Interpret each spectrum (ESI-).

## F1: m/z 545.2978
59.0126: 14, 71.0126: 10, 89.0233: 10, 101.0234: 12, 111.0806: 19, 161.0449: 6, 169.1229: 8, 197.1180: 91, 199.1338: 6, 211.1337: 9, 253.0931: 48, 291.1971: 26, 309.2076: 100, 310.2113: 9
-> Peaks explained: 309.2076 C18H29O4-, 291.1971 C18H27O3-, 253.0931 C9H17O8-, 211.1337 C12H19O3-, 197.1180 C11H17O3-, 111.0806 C7H11O-. The ion is C27H45O11-. CE 27.5.

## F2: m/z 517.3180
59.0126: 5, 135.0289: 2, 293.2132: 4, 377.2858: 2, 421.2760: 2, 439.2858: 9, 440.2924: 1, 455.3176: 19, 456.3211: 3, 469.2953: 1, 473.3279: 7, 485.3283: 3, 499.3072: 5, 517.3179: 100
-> Main product ions: 473.3279 C29H45O5-, 455.3176 C29H43O4-, 439.2858 C28H39O4-. The ion is C30H45O7-. CE 27.5.

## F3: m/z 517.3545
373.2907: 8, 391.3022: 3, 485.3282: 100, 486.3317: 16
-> Fragments: 485.3282 C30H45O5-, 373.2907 C28H37-. Ion C31H49O6-, likely [M-H]- of C31H50O6; structure open. CE 27.5.
Structure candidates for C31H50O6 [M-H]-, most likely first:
COC(=O)C12CCC(C)C(C)C1C1=CCC3C4(C)CC(O)C(O)C(C)(CO)C4C(O)CC3(C)C1(C)CC2 0.24
COC(=O)C12CCC(C)C(C)(O)C1C1=CCC3C4(C)CC(O)C(O)C(C)(CO)C4CCC3(C)C1(C)CC2 0.06
COC1C=C2C3CC(C)(C)CCC3(C(=O)O)CCC2(C)C2(C)CCC3C(C)(CO)C(O)C(O)CC3(C)C12 0.03
something else 0.67

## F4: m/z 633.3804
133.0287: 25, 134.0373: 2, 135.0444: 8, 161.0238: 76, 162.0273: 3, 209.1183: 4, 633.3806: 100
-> Fragment formulas: 161.0238 C9H5O3-, 135.0444 C8H7O2-, 133.0287 C8H5O2-. Ion C39H53O7-, likely [M-H]- of C39H54O7; structure open. Class: Prenol lipids. CE 27.5.

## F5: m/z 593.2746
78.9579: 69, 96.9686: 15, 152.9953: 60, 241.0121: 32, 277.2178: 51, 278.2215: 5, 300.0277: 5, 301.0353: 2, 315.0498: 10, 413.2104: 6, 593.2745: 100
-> lysophosphatidylinositol; LPI 18:3; C27H47O12P; [M-H]-. CE 27.5.

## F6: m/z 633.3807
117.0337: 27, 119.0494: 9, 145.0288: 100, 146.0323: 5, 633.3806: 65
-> Ion C39H53O7-, likely [M-H]- of C39H54O7; structure open. CE 27.5.
Structure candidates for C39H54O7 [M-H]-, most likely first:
3-O-trans-p-coumaroyltormentic acid, CC1CCC2(C(=O)O)CCC3(C)C(=CCC4C5(C)CC(O)C(OC(=O)C=Cc6ccc(O)cc6)C(C)(C)C5CCC43C)C2C1(C)O 0.18
3-O-Coumaroylarjunolic acid, CC1(C)CCC2(C(=O)O)CCC3(C)C(=CCC4C5(C)CC(O)C(OC(=O)C=Cc6ccc(O)cc6)C(C)(CO)C5CCC43C)C2C1 0.04
CC12C=C3CC(=O)C4C(C)(COC(=O)C=Cc5ccc(O)cc5)C(O)CCC4(C)C3CCC1C1(C)CCC(O)C(C)(CO)C1CC2 0.03
something else 0.75

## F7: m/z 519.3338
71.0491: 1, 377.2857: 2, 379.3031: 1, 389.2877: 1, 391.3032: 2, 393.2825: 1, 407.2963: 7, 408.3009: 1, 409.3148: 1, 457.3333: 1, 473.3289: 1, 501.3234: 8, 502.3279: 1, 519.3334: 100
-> The ion is C30H47O7-. CE 27.5.

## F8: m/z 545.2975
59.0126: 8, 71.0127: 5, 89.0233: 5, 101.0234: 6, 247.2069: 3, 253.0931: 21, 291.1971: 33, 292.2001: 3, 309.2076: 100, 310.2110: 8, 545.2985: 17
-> Assigned ions: 309.2076 C18H29O4-, 291.1971 C18H27O3-, 253.0931 C9H17O8-. The ion is C27H45O11-. CE 27.5.

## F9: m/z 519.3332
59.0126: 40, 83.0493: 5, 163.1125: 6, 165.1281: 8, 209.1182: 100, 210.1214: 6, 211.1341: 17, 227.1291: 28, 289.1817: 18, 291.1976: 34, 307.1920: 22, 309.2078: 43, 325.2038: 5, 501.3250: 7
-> Main product ions: 309.2078 C18H29O4-, 307.1920 C18H27O4-, 291.1976 C18H27O3-, 289.1817 C18H25O3-, 227.1291 C12H19O4-, 209.1182 C12H17O3-. The ion is C30H47O7-. CE 27.5.

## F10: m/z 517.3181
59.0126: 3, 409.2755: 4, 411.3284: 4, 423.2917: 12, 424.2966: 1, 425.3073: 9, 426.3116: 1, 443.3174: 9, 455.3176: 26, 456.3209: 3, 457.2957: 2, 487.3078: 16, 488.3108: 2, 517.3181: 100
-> The ion is C30H45O7-. CE 27.5.

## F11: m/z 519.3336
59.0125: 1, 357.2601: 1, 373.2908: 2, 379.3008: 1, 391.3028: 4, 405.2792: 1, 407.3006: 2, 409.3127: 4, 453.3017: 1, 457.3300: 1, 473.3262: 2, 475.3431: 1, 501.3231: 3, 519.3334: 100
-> Main product ions: 501.3231 C30H45O6-, 473.3262 C29H45O5-, 409.3127 C28H41O2-, 405.2792 C28H37O2-, 379.3008 C27H39O-, 373.2908 C28H37-. The ion is C30H47O7-. CE 27.5.

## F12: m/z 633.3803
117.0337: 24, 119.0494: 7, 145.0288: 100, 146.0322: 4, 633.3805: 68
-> Ion C39H53O7-, likely [M-H]- of C39H54O7; structure open. CE 27.5.
Structure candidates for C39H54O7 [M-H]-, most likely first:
3-O-trans-p-coumaroyltormentic acid, CC1CCC2(C(=O)O)CCC3(C)C(=CCC4C5(C)CC(O)C(OC(=O)C=Cc6ccc(O)cc6)C(C)(C)C5CCC43C)C2C1(C)O 0.18
3-O-Coumaroylarjunolic acid, CC1(C)CCC2(C(=O)O)CCC3(C)C(=CCC4C5(C)CC(O)C(OC(=O)C=Cc6ccc(O)cc6)C(C)(CO)C5CCC43C)C2C1 0.04
CC12C=C3CC(=O)C4C(C)(COC(=O)C=Cc5ccc(O)cc5)C(O)CCC4(C)C3CCC1C1(C)CCC(O)C(C)(CO)C1CC2 0.03
something else 0.75

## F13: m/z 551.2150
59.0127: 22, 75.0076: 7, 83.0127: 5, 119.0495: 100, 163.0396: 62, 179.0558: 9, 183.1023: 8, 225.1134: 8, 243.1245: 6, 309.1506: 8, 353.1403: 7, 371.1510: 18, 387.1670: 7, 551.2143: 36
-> Ion C27H35O12-, likely [M-H]- of C27H36O12; structure open. CE 27.5.

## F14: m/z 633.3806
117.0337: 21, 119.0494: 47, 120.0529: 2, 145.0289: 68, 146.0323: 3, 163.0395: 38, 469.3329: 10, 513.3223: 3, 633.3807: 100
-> Fragment formulas: 513.3223 C31H45O6-, 469.3329 C30H45O4-, 163.0395 C9H7O3-, 145.0289 C9H5O2-, 119.0494 C8H7O-, 117.0337 C8H5O-. Ion C39H53O7-, likely [M-H]- of C39H54O7; structure open. CE 27.5.

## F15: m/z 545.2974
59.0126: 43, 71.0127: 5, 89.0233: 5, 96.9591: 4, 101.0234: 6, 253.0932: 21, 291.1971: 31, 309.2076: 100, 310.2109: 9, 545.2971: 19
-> The ion is C27H45O11-. CE 27.5.

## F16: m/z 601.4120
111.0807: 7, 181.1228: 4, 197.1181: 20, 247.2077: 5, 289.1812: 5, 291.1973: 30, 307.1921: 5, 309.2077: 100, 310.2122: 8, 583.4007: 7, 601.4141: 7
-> Fragment formulas: 309.2077 C18H29O4-, 291.1973 C18H27O3-. The ion is C36H57O7-. CE 27.5.

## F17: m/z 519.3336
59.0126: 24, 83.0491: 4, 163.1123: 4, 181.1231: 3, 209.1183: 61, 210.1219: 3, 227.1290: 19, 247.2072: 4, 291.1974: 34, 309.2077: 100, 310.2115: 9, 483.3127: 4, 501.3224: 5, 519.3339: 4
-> The ion is C30H47O7-. CE 27.5.

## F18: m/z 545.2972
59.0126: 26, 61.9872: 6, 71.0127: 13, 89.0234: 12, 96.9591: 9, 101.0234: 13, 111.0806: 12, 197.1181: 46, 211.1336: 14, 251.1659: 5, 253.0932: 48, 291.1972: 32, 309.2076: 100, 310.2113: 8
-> Assigned ions: 309.2076 C18H29O4-, 291.1972 C18H27O3-, 253.0932 C9H17O8-, 197.1181 C11H17O3-. The ion is C27H45O11-. CE 27.5.

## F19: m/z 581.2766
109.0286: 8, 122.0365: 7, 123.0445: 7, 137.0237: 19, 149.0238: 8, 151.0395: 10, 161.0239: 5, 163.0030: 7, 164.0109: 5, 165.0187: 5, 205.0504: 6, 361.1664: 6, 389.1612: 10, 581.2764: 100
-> Main product ions: 389.1612 C21H25O7-, 151.0395 C8H7O3-, 149.0238 C8H5O3-, 137.0237 C7H5O3-, 123.0445 C7H7O2-, 109.0286 C6H5O2-. Ion C33H41O9-, likely [M-H]- of C33H42O9; structure open. CE 27.5.

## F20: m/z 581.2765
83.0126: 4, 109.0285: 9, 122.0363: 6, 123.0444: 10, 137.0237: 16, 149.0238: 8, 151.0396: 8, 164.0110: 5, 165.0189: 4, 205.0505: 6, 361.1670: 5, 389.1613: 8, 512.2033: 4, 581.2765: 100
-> Ion C33H41O9-, likely [M-H]- of C33H42O9; structure open. CE 27.5.
